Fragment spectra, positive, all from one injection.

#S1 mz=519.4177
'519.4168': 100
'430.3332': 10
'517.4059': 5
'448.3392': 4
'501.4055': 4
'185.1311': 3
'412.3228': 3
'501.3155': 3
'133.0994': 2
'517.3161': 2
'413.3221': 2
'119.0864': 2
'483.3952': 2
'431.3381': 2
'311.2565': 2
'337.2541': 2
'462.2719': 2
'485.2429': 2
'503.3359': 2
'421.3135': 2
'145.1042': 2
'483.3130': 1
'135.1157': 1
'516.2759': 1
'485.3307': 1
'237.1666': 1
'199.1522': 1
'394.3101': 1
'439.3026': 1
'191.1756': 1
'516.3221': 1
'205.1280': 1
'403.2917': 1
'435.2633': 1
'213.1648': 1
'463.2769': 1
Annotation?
Not annotated. Elutes at 4.3 min.

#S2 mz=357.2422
'357.2410': 100 = C23H33O3+ (precursor)
'339.2320': 87 = C23H31O2+ (H2O lost)
'321.2239': 33
'340.2403': 21 = C23H32O2+•
'311.2387': 10
'322.2287': 10
'211.1501': 10
'279.1749': 9 = C20H23O+ (C3H10O2 lost)
'279.2134': 9
'185.1340': 8
'119.0867': 8
'183.1172': 8 = C14H15+
'133.0998': 7
'303.2057': 7
'182.1025': 6
'143.0844': 6
'261.1476': 6 = C16H21O3+ (C7H12 lost)
'171.1165': 6 = C13H15+
'243.1754': 6 = C17H23O+
'341.2415': 6
'145.1018': 6 = C11H13+
'209.1363': 6
'255.1727': 5
'297.2234': 5
'225.1650': 5
'355.2576': 5
'231.1369': 5
'201.1572': 5
'267.1683': 5
'295.2067': 5 = C21H27O+ (C2H6O2 lost)
'121.0631': 5
'159.1168': 5 = C12H15+
'197.1320': 4 = C15H17+
'339.1827': 4
'84.0821': 4
'237.1222': 4
Which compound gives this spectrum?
The ion is C23H33O3+. Confidence 1.00. Elutes at 4.3 min.
Possible structures (probability): Digitoxigenin, CC12CCC(O)CC1CCC1C2CCC2(C)C(C3=CC(=O)OC3)CCC12O as [M+H-H2O]+ (0.07); beta-Anhydroepidigitoxigenin, CC12CCC3C(CCC4CC(O)CCC43C)C1=CCC2C1=CC(=O)OC1 as [M+H]+ (0.05); something else (0.88)

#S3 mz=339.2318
'339.2325': 100 = C23H31O2+ (precursor)
'257.1531': 46 = C17H21O2+ (C6H10 lost)
'321.2234': 43
'231.1385': 19 = C15H19O2+
'171.1185': 16
'271.1685': 12 = C18H23O2+ (C5H8 lost)
'277.1908': 11
'196.1237': 10 = C15H16+•
'283.1712': 10
'197.1327': 9 = C15H17+
'239.1400': 8
'221.1318': 8 = C17H17+
'297.1889': 8
'258.1576': 8
'169.1050': 8
'213.1272': 7 = C15H17O+
'229.1219': 6 = C15H17O2+
'157.0963': 6
'223.1484': 6 = C17H19+
'209.1328': 5 = C16H17+
'170.1123': 5
'185.1290': 5
'245.1453': 5
'183.1198': 4
'184.1260': 4
'195.1145': 4
'337.1024': 4
'131.0836': 4
'323.2251': 4
'211.1441': 4
'190.1584': 4
'266.1652': 4
'264.1378': 4
'165.0650': 3
'255.1722': 3
'279.2141': 3
Which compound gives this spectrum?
The ion is C23H31O2+. Confidence 0.93. Elutes at 4.3 min.

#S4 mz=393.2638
'375.2538': 100 = C23H35O4+ (H2O lost)
'393.2641': 61 = C23H37O5+ (precursor)
'339.2333': 49 = C23H31O2+ (3 H2O lost)
'357.2444': 27
'376.2599': 22
'321.2216': 16 = C23H29O+ (H8O4 lost)
'281.1915': 9
'340.2335': 9
'311.2339': 9
'358.2475': 7
'373.2738': 7
'171.1177': 7 = C13H15+
'355.2567': 6
'279.2083': 6
'322.2248': 6
'211.1453': 6
'297.2202': 5 = C21H29O+ (C2H8O4 lost)
'239.1410': 5
'195.1146': 5
'282.1884': 5
'197.1370': 5
'269.1924': 5
'185.1341': 4
'257.1526': 4
'183.1192': 4
'133.1008': 4 = C10H13+
'321.1879': 4
'147.1170': 4 = C11H15+
'157.1006': 4
'213.1687': 4
'299.2007': 4
'225.1592': 4
'169.1031': 4
'356.2656': 4
'213.1258': 3
'231.1372': 3
Which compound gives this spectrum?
C23H37O5+; most likely C23H36O5 as [M+H]+. No structure assigned. Class: Steroids and steroid derivatives. Confidence 0.92. Elutes at 4.3 min.
Possible structures for C23H36O5 [M+H]+ (probability): 20,22-dihydrodigoxigenin, CC12CCC(O)CC1CCC1C2CC(O)C2(C)C(C3COC(=O)C3)CCC12O (0.07); CC(CC(=O)O)C1CCC2C3C(=O)CC4CC(O)CCC4(C)C3CC(O)C12C (0.06); something else (0.87)

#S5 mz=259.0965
'149.0598': 100 = C9H9O2+
'259.0962': 87 = C15H15O4+ (precursor)
'121.0652': 45 = C8H9O+
'165.0548': 30 = C9H9O3+ (C6H6O lost)
'137.0603': 10 = C8H9O2+
'213.0907': 8 = C14H13O2+ (CH2O2 lost)
'150.0624': 8
'241.0881': 6
'119.0504': 4
'226.0629': 3
'122.0680': 2
'147.0449': 2
'166.0555': 2
'137.0231': 1
'195.0811': 1
Which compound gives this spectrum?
The ion is C15H15O4+. Class: Stilbenes. Confidence 1.00. Elutes at 4.4 min.

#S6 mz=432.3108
'355.2629': 100 = C24H35O2+ (C2H7NO2 lost)
'373.2736': 27 = C24H37O3+ (C2H5NO lost)
'159.1188': 27
'337.2515': 19 = C24H33O+ (C2H9NO3 lost)
'356.2640': 12
'95.0867': 10
'391.2870': 10
'145.1028': 10
'147.1164': 9 = C11H15+
'199.1451': 9
'430.2213': 8
'133.1054': 8
'161.1307': 8
'241.1940': 7
'175.1468': 6
'338.2546': 6
'213.1642': 6 = C16H21+
'161.0955': 6 = C11H13O+
'109.1001': 5
'171.1143': 5
'165.1267': 5 = C11H17O+
'173.1295': 5
'259.1705': 5
'200.1528': 5
'413.2980': 5
'320.2512': 5
'149.1271': 4
'231.1719': 4
'239.1825': 4
'247.1741': 4
'231.1456': 4
'211.1455': 4
'146.0274': 4
'93.0690': 4 = C7H9+
'207.1426': 4
'254.2085': 4
What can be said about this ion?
The ion is C26H42NO4+. Confidence 0.98. Elutes at 4.6 min.

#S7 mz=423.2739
'405.2648': 100 = C24H37O5+ (H2O lost)
'423.2745': 87 = C24H39O6+ (precursor)
'323.2350': 21
'341.2457': 21
'406.2681': 20
'159.1163': 14 = C12H15+
'180.0993': 14
'145.0995': 13
'407.2761': 10
'130.0630': 10
'171.1178': 10 = C13H15+
'131.0832': 9
'293.1874': 9
'351.2348': 9
'387.2526': 9 = C24H35O4+ (2 H2O lost)
'235.1670': 9
'133.0971': 9
'213.1655': 8
'185.1308': 8
'369.2453': 8
'269.1868': 7
'339.2317': 7 = C23H31O2+ (CH8O4 lost)
'388.2667': 7
'179.1062': 7 = C11H15O2+
'421.2909': 6
'201.1637': 6 = C15H21+
'209.1383': 6 = C9H21O5+
'161.1351': 6
'408.2731': 6
'124.0395': 6
'362.1852': 6
'333.2234': 6
'199.1490': 6 = C15H19+
'217.1600': 6
'287.2054': 6
'187.1073': 6
Which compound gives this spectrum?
The ion is C24H39O6+. Confidence 0.90. Elutes at 5.1 min.

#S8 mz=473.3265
'455.3160': 100 = C29H43O4+ (H2O lost)
'473.3251': 73 = C29H45O5+ (precursor)
'177.1631': 54 = C13H21+
'456.3209': 23
'471.3070': 16
'427.3214': 16 = C28H43O3+ (CH2O2 lost)
'409.3067': 12
'437.3053': 10 = C29H41O3+ (2 H2O lost)
'178.1688': 9
'189.1647': 8 = C14H21+
'185.1336': 8
'121.1006': 8 = C9H13+
'203.1812': 7
'265.1436': 7 = C15H21O4+
'149.1348': 6
'109.1027': 6
'159.1154': 6
'173.1314': 6
'187.1472': 6
'457.3297': 5
'183.1165': 5 = C14H15+
'391.2915': 5
'163.1483': 5 = C12H19+
'428.3179': 5
'133.1005': 5 = C10H13+
'233.1543': 5 = C15H21O2+
'147.1167': 4 = C11H15+
'191.1813': 4
'161.1347': 4
'171.1182': 4
'231.1384': 4
'453.3307': 4
'149.0943': 4
'175.1485': 4
'373.2375': 4
'145.1013': 4
Annotation?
The ion is C29H45O5+. Confidence 0.99. Elutes at 5.7 min.

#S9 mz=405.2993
'369.2795': 100 = C25H37O2+ (2 H2O lost)
'387.2899': 84 = C25H39O3+ (H2O lost)
'370.2822': 28
'337.2503': 26
'159.1171': 25 = C12H15+
'388.2918': 24
'147.1176': 20 = C11H15+
'355.2654': 19
'161.1327': 16 = C12H17+
'121.1027': 11
'199.1469': 9
'254.2097': 8
'173.1300': 8
'357.2840': 8
'213.1629': 8 = C16H21+
'338.2484': 7
'209.1514': 7
'239.1787': 7
'241.1982': 7
'109.1028': 6
'175.1427': 6
'359.2903': 6
'95.0865': 6 = C7H11+
'171.1210': 6
'149.1338': 6
'177.1246': 6
'327.2315': 6 = C22H31O2+ (C3H10O2 lost)
'115.0744': 6
'201.1647': 6 = C15H21+
'221.1572': 6
'185.1305': 6
'389.3112': 6
'133.1001': 5
'174.1326': 5
'309.2590': 5 = C23H33+ (C2H8O4 lost)
'319.2464': 5
What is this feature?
The ion is C25H41O4+. This ion alone may not settle the call. Confidence 0.95. Elutes at 5.7 min.

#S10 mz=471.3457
'471.3447': 100 = C30H47O4+ (precursor)
'453.3374': 98 = C30H45O3+ (H2O lost)
'285.2420': 75 = C17H33O3+
'205.1591': 67 = C14H21O+
'187.1500': 47
'233.1897': 41 = C16H25O+
'454.3385': 38
'175.1492': 38
'435.3272': 33 = C30H43O2+ (2 H2O lost)
'215.1779': 30
'173.1324': 30 = C13H17+
'121.1012': 27 = C9H13+
'455.3182': 26
'201.1627': 25
'161.1321': 25 = C12H17+
'145.1011': 23 = C11H13+
'159.1155': 23
'119.0858': 22 = C9H11+
'177.1645': 21 = C13H21+
'445.2242': 19
'189.1634': 19 = C14H21+
'105.0693': 18 = C8H9+
'407.3298': 17 = C29H43O+ (CH2O2 + H2O lost)
'411.2477': 16
'147.1165': 16 = C11H15+
'149.1338': 16
'425.3021': 15
'133.1012': 15 = C10H13+
'469.3334': 15
'286.2430': 15
'233.1518': 14
'131.0842': 14
'221.1546': 13 = C14H21O2+
'451.3246': 13
'191.1798': 12 = C14H23+
'193.1603': 12
What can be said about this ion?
The ion is C30H47O4+. Confidence 1.00. Elutes at 6.0 min.

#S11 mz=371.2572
'371.2584': 100 = C24H35O3+ (precursor)
'325.2536': 65 = C23H33O+ (CH2O2 lost)
'353.2518': 28
'173.1365': 19
'309.2575': 17 = C23H33+ (CH2O3 lost)
'215.1799': 14 = C16H23+
'147.1174': 14 = C11H15+
'355.2603': 13
'369.2940': 12
'307.2429': 10 = C23H31+ (CH2O2 + H2O lost)
'327.2640': 10
'117.0706': 9 = C9H9+
'157.0968': 8
'335.2440': 8
'225.1617': 7
'177.0930': 6
'326.2548': 6
'355.1879': 6
'145.0876': 6
'143.0826': 6
'144.9230': 6
'297.1166': 6
'181.1233': 5 = C11H17O2+
'243.1335': 5
'179.1458': 5
'148.1201': 5
'199.1504': 5
'266.0230': 5
'333.1459': 5
'197.1253': 5
'211.1415': 5
'153.0908': 5 = C9H13O2+
'315.1089': 5
'121.0874': 4
'160.0521': 4
'187.1481': 4 = C14H19+
Identity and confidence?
The ion is C24H35O3+. Confidence 0.96. Elutes at 6.0 min.

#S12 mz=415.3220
'119.0856': 100 = C9H11+
'415.3194': 62 = C27H43O3+ (precursor)
'397.3089': 57 = C27H41O2+ (H2O lost)
'135.0806': 28 = C9H11O+
'413.2668': 22
'159.1153': 15
'120.0909': 11
'398.3164': 11
'135.1171': 11 = C10H15+
'241.1963': 10
'133.0995': 9
'213.1627': 8
'379.2974': 8
'95.0861': 8 = C7H11+
'397.2636': 8
'117.0698': 7 = C9H9+
'145.1001': 6
'129.0549': 6 = C6H9O3+
'107.0851': 5 = C8H11+
'281.1336': 5
'381.3137': 5
'85.0304': 5
'413.3842': 4
'235.1671': 4
'303.2341': 4
'413.3133': 4
'115.0543': 4 = C9H7+
'165.0909': 4
'97.0985': 4
'147.1190': 4
'161.1290': 4
'253.1840': 4
'81.0722': 4
'173.1324': 4
'251.2007': 4
'203.1836': 3
Which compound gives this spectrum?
The ion is C27H43O3+. Class: Steroids and steroid derivatives. Confidence 0.99. Elutes at 6.1 min.
Possible structures (probability): CC(CCCC(C)C1CCC2C3=CC=C4CC(O)CCC4(C)C3CCC21C)C(=O)O as [M+H]+ (0.09); CCC1C(O)C2C(CC(O)C3(C)C(C(C)CC(C)C(=O)O)CCC23)C2(C)CCC(O)CC12 as [M+H-2H2O]+ (0.04); something else (0.87)

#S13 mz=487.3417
'469.3299': 100 = C30H45O4+ (H2O lost)
'299.2569': 92 = C18H35O3+
'300.2615': 51
'191.1797': 29 = C14H23+
'470.3312': 26
'126.0213': 23
'233.1539': 22 = C15H21O2+
'203.1790': 18 = C15H23+
'469.2873': 15
'173.1305': 14
'163.1491': 13 = C12H19+
'485.2914': 11
'121.1019': 10 = C9H13+
'455.3147': 10 = C29H43O4+ (CH4O lost)
'187.1451': 10
'161.1294': 10
'471.3100': 9 = C29H43O5+ (CH4 lost)
'217.1970': 7
'301.2644': 7
'205.1568': 7
'423.3270': 7 = C29H43O2+ (CH2O2 + H2O lost)
'361.2716': 7
'119.0857': 7 = C9H11+
'145.1014': 6 = C11H13+
'159.1200': 6
'473.3204': 6
'177.1651': 6
'260.0538': 6
'95.0838': 6
'234.1566': 6
'312.2444': 5
'445.2983': 5
'111.1166': 5 = C8H15+
'261.1874': 5
'280.1626': 5
'367.2571': 5
Best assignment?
C30H47O5+; most likely C30H46O5 as [M+H]+. No structure assigned. Class: Prenol lipids. Confidence 0.93. Elutes at 6.4 min.
Possible structures for C30H46O5 [M+H]+ (probability): CC1(C(=O)O)CCC2(C(=O)O)CCC3(C)C(=CCC4C5(C)CCC(O)C(C)(C)C5CCC43C)C2C1 (0.19); something else (0.81)

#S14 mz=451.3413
'415.3199': 100 = C27H43O3+ (2 H2O lost)
'161.1302': 17
'133.0999': 15
'145.1006': 14 = C11H13+
'449.3217': 14
'147.1169': 13 = C11H15+
'416.3236': 13
'173.1328': 13 = C13H17+
'215.1781': 11
'397.3153': 11
'412.3440': 10
'121.1017': 10 = C9H13+
'189.1625': 10
'357.2782': 9 = C24H37O2+ (C3H10O3 lost)
'419.8422': 9
'257.1706': 8
'417.3302': 8
'448.2596': 8
'201.1593': 8
'416.2831': 8
'309.2438': 8 = C19H33O3+
'175.1479': 7 = C13H19+
'149.1333': 7 = C11H17+
'187.1469': 7
'199.1499': 7
'140.0694': 6
'219.1377': 6 = C14H19O2+
'271.2505': 6
'122.0268': 6
'410.3346': 6
'109.1005': 6 = C8H13+
'229.1940': 6
'283.2272': 6 = C17H31O3+
'356.1598': 6
'384.1933': 6
'131.0867': 6
Best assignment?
The ion is C27H47O5+. Confidence 0.99. Elutes at 6.4 min.

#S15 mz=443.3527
'425.3421': 100 = C29H45O2+ (H2O lost)
'443.3508': 85 = C29H47O3+ (precursor)
'189.1620': 38
'177.1636': 31 = C13H21+
'133.1008': 30 = C10H13+
'149.1327': 27 = C11H17+
'203.1792': 26 = C15H23+
'441.3342': 26
'175.1490': 25 = C13H19+
'426.3493': 24 = C29H46O2+•
'249.1850': 22 = C16H25O2+
'407.3300': 22 = C29H43O+ (2 H2O lost)
'423.3249': 20
'121.1011': 18 = C9H13+
'95.0850': 18 = C7H11+
'413.3362': 17
'159.1147': 16
'231.1734': 16
'395.3328': 14
'207.1745': 14 = C14H23O+
'201.1644': 13 = C15H21+
'223.1751': 12
'191.1787': 12 = C14H23+
'427.3560': 12
'235.1680': 12
'163.1482': 11 = C12H19+
'424.3277': 11
'109.1010': 11 = C8H13+
'203.1494': 11
'199.1441': 11
'173.1334': 11 = C13H17+
'187.1463': 11
'213.1631': 11 = C16H21+
'275.1964': 10
'357.2745': 10
'259.2057': 9 = C18H27O+
What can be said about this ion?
The ion is C29H47O3+. Confidence 1.00. Elutes at 6.4 min.

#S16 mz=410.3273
'357.2784': 100 = C24H37O2+ (2 H2O + NH3 lost)
'408.2558': 22
'358.2857': 20 = C24H38O2+•
'243.2114': 16
'375.2874': 14
'410.3292': 12 = C24H44NO4+ (precursor)
'163.1491': 11 = C12H19+
'135.1169': 9 = C10H15+
'339.2638': 9
'355.2650': 8
'215.1798': 7 = C16H23+
'147.1169': 5 = C11H15+
'187.1493': 5
'247.1748': 5
'195.1393': 5
'161.1348': 4
'359.2846': 4
'149.1313': 4
'133.1010': 4 = C10H13+
'221.1492': 4
'201.1637': 4 = C15H21+
'337.2537': 4
'373.2752': 4
'261.1863': 3
'408.3063': 3
'119.0893': 3
'145.1032': 3
'356.2755': 3
'403.2728': 3
'244.2179': 3
'175.1106': 3
'121.0995': 3
'173.1324': 2
'289.2176': 2
'213.1604': 2
'177.1297': 2
Best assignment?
The ion is C24H44NO4+. Class: Steroids and steroid derivatives. Confidence 0.98. Elutes at 6.4 min.
Possible structures for C24H40O4 [M+NH4]+ (probability): Deoxycholic acid, CC(CCC(=O)O)C1CCC2C3CCC4CC(O)CCC4(C)C3CC(O)C12C (0.07); ChenoDeoxyCholic acid, CC(CCC(=O)O)C1CCC2C3C(O)CC4CC(O)CCC4(C)C3CCC12C (0.04); Hyodeoxycholic acid, CC(CCC(=O)O)C1CCC2C3CC(O)C4CC(O)CCC4(C)C3CCC12C (0.03); something else (0.86)

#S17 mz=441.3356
'441.3366': 100 = C29H45O3+ (precursor)
'423.3253': 55 = C29H43O2+ (H2O lost)
'299.2573': 24 = C18H35O3+
'177.1635': 21 = C13H21+
'191.1795': 21 = C14H23+
'395.3304': 21 = C28H43O+ (CH2O2 lost)
'424.3278': 20
'189.1633': 19 = C14H21+
'203.1795': 17 = C15H23+
'121.1012': 13 = C9H13+
'187.1483': 13 = C14H19+
'439.3580': 12
'247.1689': 11 = C16H23O2+
'149.1316': 11 = C11H17+
'163.1461': 10
'233.1554': 10
'133.1011': 10 = C10H13+
'173.1324': 10 = C13H17+
'201.1652': 10
'175.1494': 10
'135.1167': 10 = C10H15+
'291.1972': 9
'109.1019': 9 = C8H13+
'159.1165': 8 = C12H15+
'145.1002': 8
'147.1159': 8 = C11H15+
'193.1595': 7 = C13H21O+
'215.1804': 6 = C16H23+
'161.1329': 6 = C12H17+
'377.3207': 6 = C28H41+ (CH2O2 + H2O lost)
'439.3120': 6
'405.3091': 6
'263.1626': 6
'425.3348': 5
'155.0112': 5
'219.1377': 5 = C14H19O2+
Best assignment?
The ion is C29H45O3+. Confidence 0.99. Elutes at 6.7 min.

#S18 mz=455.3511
'455.3521': 100 = C30H47O3+ (precursor)
'437.3419': 69 = C30H45O2+ (H2O lost)
'261.1863': 29
'419.3299': 21 = C30H43O+ (2 H2O lost)
'438.3461': 20
'135.1172': 16 = C10H15+
'95.0861': 16 = C7H11+
'289.2157': 14 = C19H29O2+
'193.1588': 13 = C13H21O+
'207.1739': 11 = C14H23O+
'441.3378': 11 = C29H45O3+ (CH2 lost)
'175.1484': 11 = C13H19+
'189.1625': 10
'219.1741': 9 = C15H23O+
'159.1156': 9
'161.1339': 9
'147.1192': 9
'301.2185': 9
'173.1329': 9 = C13H17+
'177.1636': 8 = C13H21+
'109.1031': 8
'203.1794': 8 = C15H23+
'439.3323': 8
'315.2306': 7
'149.1317': 7 = C11H17+
'187.1499': 7
'121.1011': 7 = C9H13+
'201.1626': 7
'243.1726': 7
'215.1824': 6
'231.1732': 6
'123.1192': 6
'397.3041': 6
'191.1785': 6 = C14H23+
'247.1648': 6
'107.0861': 6 = C8H11+
What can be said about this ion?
The ion is C30H47O3+. Class: Prenol lipids. Confidence 1.00. Elutes at 6.8 min.

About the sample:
Source: Mus musculus
Acquired on: maXis
Study design: Metabolomics of a mouse model of autism induced by maternal immune stimulation (poly I:C) in pregnant mice, with offspring or dams carrying or not Streptococcus colonization. Many tissues and biofluids (feces, brain, liver, placenta, intestine, serum, urine) were sampled.
Preparation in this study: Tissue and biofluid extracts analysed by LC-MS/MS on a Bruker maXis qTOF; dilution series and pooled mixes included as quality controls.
Treatment: poly I:C, no Streptococcus
Material: cecum
Project: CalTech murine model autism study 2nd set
